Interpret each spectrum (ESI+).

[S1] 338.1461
112.0870 202 C5H10N3+
113.0710 71 C5H9N2O+
120.0809 46 C8H10N+
181.0610 60 C8H9N2O3+
234.0399 93 C11H8NO5+
235.1079 63 C12H15N2O3+
252.0503 88
277.1296 48 C13H17N4O3+
278.1137 183 C13H16N3O4+
279.0977 88 C13H15N2O5+
294.0901 93
304.0455 70
321.1198 211 C14H17N4O5+
338.1461 999 C14H20N5O5+ precursor
Assignment: C14H20N5O5+; most likely C14H19N5O5 as [M+H]+. No structure assigned. Class: Carboxylic acids and derivatives. (p = 0.97). Elutes at 1.5 min.

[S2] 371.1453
116.0707 111 C5H10NO2+
129.1023 241 C6H13N2O+
130.0500 247 C5H8NO3+
147.0765 420 C5H11N2O3+
197.1286 153 C10H17N2O2+
210.0762 216 C10H12NO4+
228.0867 493 C10H14NO5+
240.1344 252
253.1182 132 C12H17N2O4+
256.0817 999 C11H14NO6+
258.1451 84
312.1918 82
325.1396 499 C15H21N2O6+
371.1453 258 C16H23N2O8+ precursor
Assignment: C16H23N2O8+; most likely C16H22N2O8 as [M+H]+. No structure assigned. Class: Carboxylic acids and derivatives. (p = 0.94). Elutes at 1.6 min.

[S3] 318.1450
143.0452 55 C5H7N2O3+
144.0810 42 C10H10N+
158.0966 999 C11H12N+
159.0999 53
161.0558 51 C5H9N2O4+
168.0808 63 C12H10N+
170.0965 64 C12H12N+
184.0757 84 C12H10NO+
185.1074 181 C12H13N2+
196.0757 84 C13H10NO+
211.0867 53 C13H11N2O+
275.1028 45 C14H15N2O4+
301.1184 244 C16H17N2O4+
318.1451 73 C16H20N3O4+ precursor
Assignment: Composition C16H20N3O4+; not identified further. (p = 1.00). Elutes at 1.6 min.

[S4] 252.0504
160.0393 13
178.0498 21
190.0498 9
196.0604 30
211.1441 9
224.0553 778 C10H10NO5+
225.0588 38
234.0397 123 C11H8NO5+
247.0713 67
252.0502 999 C11H10NO6+ precursor
Assignment: Tentative composition C11H10NO6+. (p = 0.62). Elutes at 1.8 min.

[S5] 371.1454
102.0550 159 C4H8NO2+
116.0706 370 C5H10NO2+
129.1023 170 C6H13N2O+
130.0500 184 C5H8NO3+
148.0605 633 C5H10NO4+
185.1285 182 C9H17N2O2+
187.1079 153 C8H15N2O3+
197.1285 423 C10H17N2O2+
210.0761 227 C10H12NO4+
228.0867 288 C10H14NO5+
253.1184 152 C12H17N2O4+
256.0817 999 C11H14NO6+
282.0974 204 C13H16NO6+
325.1395 616 C15H21N2O6+
Assignment: C16H23N2O8+; most likely C16H22N2O8 as [M+H]+. No structure assigned. Class: Carboxylic acids and derivatives. (p = 0.96). Elutes at 1.7 min.

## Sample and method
Organism: Streptomyces sp. BK042
Mass spectrometer: Q Exactive
Strain: Streptomyces sp. BK042
Method: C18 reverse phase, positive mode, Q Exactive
Extract: methanol-water (1:1)
Material: culture supernatant
Medium: R2A
Study: Populus trees 153 microbial isolates
Accession: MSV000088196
